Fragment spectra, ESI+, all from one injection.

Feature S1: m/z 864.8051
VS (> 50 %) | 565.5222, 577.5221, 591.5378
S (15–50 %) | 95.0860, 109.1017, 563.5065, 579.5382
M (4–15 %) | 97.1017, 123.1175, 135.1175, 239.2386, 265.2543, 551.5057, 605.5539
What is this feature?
[M+NH4]+ of TG 51:1, C54H102O6 (rule-based lipid annotation). Elutes at 28.5 min.
Peak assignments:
- 95.0860 C7H11+
- 97.1017 C7H13+
- 109.1017 C8H13+
- 123.1175 C9H15+
- 135.1175 C10H15+
- 239.2386 C16H31O+
- 265.2543 C18H33O+
- 551.5057 C35H67O4+
- 563.5065 C36H67O4+
- 565.5222 C36H69O4+
- 577.5221 C37H69O4+
- 579.5382 C37H71O4+
- 591.5378 C38H71O4+
- 605.5539 C39H73O4+

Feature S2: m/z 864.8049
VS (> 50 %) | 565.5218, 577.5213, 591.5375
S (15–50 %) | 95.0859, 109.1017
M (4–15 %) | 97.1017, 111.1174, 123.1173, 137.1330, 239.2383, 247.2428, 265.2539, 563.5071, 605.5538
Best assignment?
Lipid: TG 51:1 (C54H102O6, [M+NH4]+). Elutes at 28.3 min.
Peak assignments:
- 95.0859 C7H11+
- 97.1017 C7H13+
- 109.1017 C8H13+
- 111.1174 C8H15+
- 123.1173 C9H15+
- 137.1330 C10H17+
- 239.2383 C16H31O+
- 247.2428 C18H31+
- 265.2539 C18H33O+
- 563.5071 C36H67O4+
- 565.5218 C36H69O4+
- 577.5213 C37H69O4+
- 591.5375 C38H71O4+
- 605.5538 C39H73O4+

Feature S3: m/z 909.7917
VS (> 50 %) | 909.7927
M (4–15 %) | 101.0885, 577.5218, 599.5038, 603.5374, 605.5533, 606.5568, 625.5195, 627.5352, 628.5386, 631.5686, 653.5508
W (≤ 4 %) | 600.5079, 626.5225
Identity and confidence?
Likely formula C57H106O6 ([M+Na]+, ion C57H106NaO6+). Elutes at 28.6 min.
Peak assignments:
- 625.5195 C39H70NaO4+
- 653.5508 C41H74NaO4+
- 909.7927 C57H106NaO6+ precursor

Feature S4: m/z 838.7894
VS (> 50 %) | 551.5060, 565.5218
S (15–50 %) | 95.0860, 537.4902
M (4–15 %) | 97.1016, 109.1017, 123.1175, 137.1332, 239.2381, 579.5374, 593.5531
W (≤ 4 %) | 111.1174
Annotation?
[M+NH4]+ of TG 49:0, C52H100O6 (rule-based lipid annotation). Elutes at 28.4 min.
Peak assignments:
- 95.0860 C7H11+
- 97.1016 C7H13+
- 109.1017 C8H13+
- 123.1175 C9H15+
- 137.1332 C10H17+
- 239.2381 C16H31O+
- 537.4902 C34H65O4+
- 551.5060 C35H67O4+
- 565.5218 C36H69O4+
- 579.5374 C37H71O4+
- 593.5531 C38H73O4+

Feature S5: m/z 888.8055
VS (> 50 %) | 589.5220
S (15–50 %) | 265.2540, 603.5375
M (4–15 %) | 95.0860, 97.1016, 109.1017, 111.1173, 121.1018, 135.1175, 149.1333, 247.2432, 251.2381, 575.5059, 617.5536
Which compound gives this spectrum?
[M+NH4]+ of TG 53:3, C56H102O6 (rule-based lipid annotation). Elutes at 28.0 min.
Peak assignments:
- 95.0860 C7H11+
- 97.1016 C7H13+
- 109.1017 C8H13+
- 111.1173 C8H15+
- 121.1018 C9H13+
- 135.1175 C10H15+
- 149.1333 C11H17+
- 247.2432 C18H31+
- 251.2381 C17H31O+
- 265.2540 C18H33O+
- 575.5059 C37H67O4+
- 589.5220 C38H69O4+
- 603.5375 C39H71O4+
- 617.5536 C40H73O4+

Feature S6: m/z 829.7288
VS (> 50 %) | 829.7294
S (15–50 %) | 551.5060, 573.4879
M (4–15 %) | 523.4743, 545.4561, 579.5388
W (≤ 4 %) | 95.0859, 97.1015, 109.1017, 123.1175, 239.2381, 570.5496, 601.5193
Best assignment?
Best ion formula, uncertain: C51H98NaO6+. Elutes at 28.4 min.
Peak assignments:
- 95.0859 C7H11+
- 109.1017 C8H13+
- 123.1175 C9H15+
- 239.2381 C16H31O+
- 545.4561 C33H62NaO4+
- 573.4879 C35H66NaO4+
- 579.5388 C37H71O4+
- 601.5193 C37H70NaO4+
- 829.7294 C51H98NaO6+ precursor

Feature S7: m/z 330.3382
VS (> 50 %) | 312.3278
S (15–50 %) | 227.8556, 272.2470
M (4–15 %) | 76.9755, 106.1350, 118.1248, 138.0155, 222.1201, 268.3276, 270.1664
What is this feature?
Ion formula C20H44NO2+; adduct and structure open. Elutes at 28.5 min.
Peak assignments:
- 312.3278 C20H42NO+ (loss of H2O)

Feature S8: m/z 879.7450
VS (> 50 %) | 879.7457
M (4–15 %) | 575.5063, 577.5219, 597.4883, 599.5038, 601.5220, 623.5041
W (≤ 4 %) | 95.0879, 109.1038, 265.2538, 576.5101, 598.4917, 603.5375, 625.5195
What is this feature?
Likely formula C55H100O6 ([M+Na]+, ion C55H100NaO6+). Class: Glycerolipids. Elutes at 27.9 min.
Peak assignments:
- 265.2538 C18H33O+
- 575.5063 C37H67O4+
- 623.5041 C39H68NaO4+
- 879.7457 C55H100NaO6+ precursor

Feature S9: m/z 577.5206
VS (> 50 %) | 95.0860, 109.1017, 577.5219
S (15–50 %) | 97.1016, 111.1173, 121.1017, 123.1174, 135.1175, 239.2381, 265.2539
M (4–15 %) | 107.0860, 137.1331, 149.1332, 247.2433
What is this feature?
Ion formula C37H69O4+; adduct and structure open. Class: Glycerolipids. Elutes at 28.2 min.
Peak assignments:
- 95.0860 C7H11+
- 97.1016 C7H13+
- 107.0860 C8H11+
- 109.1017 C8H13+
- 111.1173 C8H15+
- 121.1017 C9H13+
- 123.1174 C9H15+
- 135.1175 C10H15+
- 137.1331 C10H17+
- 149.1332 C11H17+
- 239.2381 C16H31O+
- 247.2433 C18H31+
- 265.2539 C18H33O+
- 577.5219 C37H69O4+ precursor

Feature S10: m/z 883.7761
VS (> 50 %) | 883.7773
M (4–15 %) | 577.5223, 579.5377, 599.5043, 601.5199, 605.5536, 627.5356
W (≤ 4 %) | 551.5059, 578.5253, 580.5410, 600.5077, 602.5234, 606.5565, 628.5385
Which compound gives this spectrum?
Likely formula C55H104O6 ([M+Na]+, ion C55H104NaO6+). Class: Glycerolipids. Elutes at 28.7 min.
Peak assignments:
- 577.5223 C37H69O4+
- 579.5377 C37H71O4+
- 599.5043 C37H68NaO4+
- 605.5536 C39H73O4+
- 627.5356 C39H72NaO4+
- 883.7773 C55H104NaO6+ precursor

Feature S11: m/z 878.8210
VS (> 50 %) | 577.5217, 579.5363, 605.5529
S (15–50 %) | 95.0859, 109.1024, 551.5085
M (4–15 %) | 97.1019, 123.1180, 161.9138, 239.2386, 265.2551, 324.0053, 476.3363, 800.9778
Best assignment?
Lipid: TG 52:1 (C55H104O6, [M+NH4]+). Elutes at 28.6 min.
Peak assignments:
- 95.0859 C7H11+
- 97.1019 C7H13+
- 109.1024 C8H13+
- 123.1180 C9H15+
- 239.2386 C16H31O+
- 577.5217 C37H69O4+
- 579.5363 C37H71O4+
- 605.5529 C39H73O4+

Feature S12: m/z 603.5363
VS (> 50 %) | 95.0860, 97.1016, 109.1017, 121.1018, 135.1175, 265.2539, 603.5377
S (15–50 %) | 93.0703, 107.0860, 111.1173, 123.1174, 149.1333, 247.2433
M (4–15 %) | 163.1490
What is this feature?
Ion formula C39H71O4+; adduct and structure open. Elutes at 28.3 min.
Peak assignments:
- 93.0703 C7H9+
- 95.0860 C7H11+
- 97.1016 C7H13+
- 107.0860 C8H11+
- 109.1017 C8H13+
- 111.1173 C8H15+
- 121.1018 C9H13+
- 123.1174 C9H15+
- 135.1175 C10H15+
- 149.1333 C11H17+
- 163.1490 C12H19+
- 247.2433 C18H31+
- 265.2539 C18H33O+
- 603.5377 C39H71O4+ precursor

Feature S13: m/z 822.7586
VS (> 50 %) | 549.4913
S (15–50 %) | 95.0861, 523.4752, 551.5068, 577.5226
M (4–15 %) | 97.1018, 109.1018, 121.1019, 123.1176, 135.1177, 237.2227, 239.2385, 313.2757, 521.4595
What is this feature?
triacylglycerol; TG 48:1; C51H96O6; [M+NH4]+. Elutes at 27.9 min.
Peak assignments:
- 95.0861 C7H11+
- 97.1018 C7H13+
- 109.1018 C8H13+
- 121.1019 C9H13+
- 123.1176 C9H15+
- 135.1177 C10H15+
- 237.2227 C16H29O+
- 239.2385 C16H31O+
- 313.2757 C19H37O3+
- 521.4595 C33H61O4+
- 523.4752 C33H63O4+
- 549.4913 C35H65O4+
- 551.5068 C35H67O4+
- 577.5226 C37H69O4+

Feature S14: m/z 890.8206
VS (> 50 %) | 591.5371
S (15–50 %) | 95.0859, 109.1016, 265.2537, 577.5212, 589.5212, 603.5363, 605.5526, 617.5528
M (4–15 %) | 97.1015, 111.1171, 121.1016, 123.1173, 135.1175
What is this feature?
Level 3: TG 53:2 | C56H104O6 | [M+NH4]+. Elutes at 28.6 min.
Peak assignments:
- 95.0859 C7H11+
- 97.1015 C7H13+
- 109.1016 C8H13+
- 111.1171 C8H15+
- 121.1016 C9H13+
- 123.1173 C9H15+
- 135.1175 C10H15+
- 265.2537 C18H33O+
- 577.5212 C37H69O4+
- 589.5212 C38H69O4+
- 591.5371 C38H71O4+
- 603.5363 C39H71O4+
- 605.5526 C39H73O4+
- 617.5528 C40H73O4+

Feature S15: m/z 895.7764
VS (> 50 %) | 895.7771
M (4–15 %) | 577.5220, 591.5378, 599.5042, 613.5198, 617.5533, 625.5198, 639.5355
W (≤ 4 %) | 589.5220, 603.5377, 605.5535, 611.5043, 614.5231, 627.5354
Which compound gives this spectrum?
Likely formula C56H104O6 ([M+Na]+, ion C56H104NaO6+). Elutes at 28.5 min.
Peak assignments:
- 577.5220 C37H69O4+
- 589.5220 C38H69O4+
- 591.5378 C38H71O4+
- 605.5535 C39H73O4+
- 611.5043 C38H68NaO4+
- 625.5198 C39H70NaO4+
- 639.5355 C40H72NaO4+
- 895.7771 C56H104NaO6+ precursor

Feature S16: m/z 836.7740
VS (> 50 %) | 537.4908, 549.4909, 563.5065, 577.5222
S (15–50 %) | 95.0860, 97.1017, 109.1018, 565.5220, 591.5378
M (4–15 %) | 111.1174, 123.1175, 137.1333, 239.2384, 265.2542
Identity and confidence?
Level 3: TG 49:1 | C52H98O6 | [M+NH4]+. Only the total of carbons and double bonds is known. Elutes at 27.9 min.
Peak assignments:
- 95.0860 C7H11+
- 97.1017 C7H13+
- 109.1018 C8H13+
- 111.1174 C8H15+
- 123.1175 C9H15+
- 137.1333 C10H17+
- 239.2384 C16H31O+
- 265.2542 C18H33O+
- 537.4908 C34H65O4+
- 549.4909 C35H65O4+
- 563.5065 C36H67O4+
- 565.5220 C36H69O4+
- 577.5222 C37H69O4+
- 591.5378 C38H71O4+

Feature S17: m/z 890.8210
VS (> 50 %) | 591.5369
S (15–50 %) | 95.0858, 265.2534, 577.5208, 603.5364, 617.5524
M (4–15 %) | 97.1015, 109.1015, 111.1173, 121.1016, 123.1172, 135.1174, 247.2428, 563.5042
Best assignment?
triacylglycerol; TG 53:2; C56H104O6; [M+NH4]+. Elutes at 28.4 min.
Peak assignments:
- 95.0858 C7H11+
- 97.1015 C7H13+
- 109.1015 C8H13+
- 111.1173 C8H15+
- 121.1016 C9H13+
- 123.1172 C9H15+
- 135.1174 C10H15+
- 247.2428 C18H31+
- 265.2534 C18H33O+
- 563.5042 C36H67O4+
- 577.5208 C37H69O4+
- 591.5369 C38H71O4+
- 603.5364 C39H71O4+
- 617.5524 C40H73O4+

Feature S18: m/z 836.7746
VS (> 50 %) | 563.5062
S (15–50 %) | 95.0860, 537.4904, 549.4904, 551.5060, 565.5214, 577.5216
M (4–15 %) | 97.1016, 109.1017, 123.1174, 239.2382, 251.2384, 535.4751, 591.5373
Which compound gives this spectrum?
Level 3: TG 49:1 | C52H98O6 | [M+NH4]+. Elutes at 28.1 min.
Peak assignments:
- 95.0860 C7H11+
- 97.1016 C7H13+
- 109.1017 C8H13+
- 123.1174 C9H15+
- 239.2382 C16H31O+
- 251.2384 C17H31O+
- 535.4751 C34H63O4+
- 537.4904 C34H65O4+
- 549.4904 C35H65O4+
- 551.5060 C35H67O4+
- 563.5062 C36H67O4+
- 565.5214 C36H69O4+
- 577.5216 C37H69O4+
- 591.5373 C38H71O4+

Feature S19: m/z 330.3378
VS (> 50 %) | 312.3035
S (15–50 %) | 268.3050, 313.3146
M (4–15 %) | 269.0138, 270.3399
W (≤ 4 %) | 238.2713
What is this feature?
Ion formula C20H44NO2+; adduct and structure open. Elutes at 28.3 min.

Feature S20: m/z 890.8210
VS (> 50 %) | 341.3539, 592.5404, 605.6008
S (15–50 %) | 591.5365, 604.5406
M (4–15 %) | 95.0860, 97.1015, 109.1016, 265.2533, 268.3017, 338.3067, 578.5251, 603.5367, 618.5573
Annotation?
Lipid: TG 53:2 (C56H104O6, [M+NH4]+). Elutes at 28.4 min.
Peak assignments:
- 95.0860 C7H11+
- 97.1015 C7H13+
- 109.1016 C8H13+
- 265.2533 C18H33O+
- 268.3017 C18H38N+
- 338.3067 C21H40NO2+
- 591.5365 C38H71O4+
- 603.5367 C39H71O4+

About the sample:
Organism: Homo sapiens
Mass spectrometer: LTQ Orbitrap Velos
Preparation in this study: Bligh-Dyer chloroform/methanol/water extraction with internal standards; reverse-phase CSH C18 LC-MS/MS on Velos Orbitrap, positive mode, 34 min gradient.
Sample metadata: treatment: viral protein NSP11 plasmid; strain: HEK293T; material: cells; time: 48 h
Data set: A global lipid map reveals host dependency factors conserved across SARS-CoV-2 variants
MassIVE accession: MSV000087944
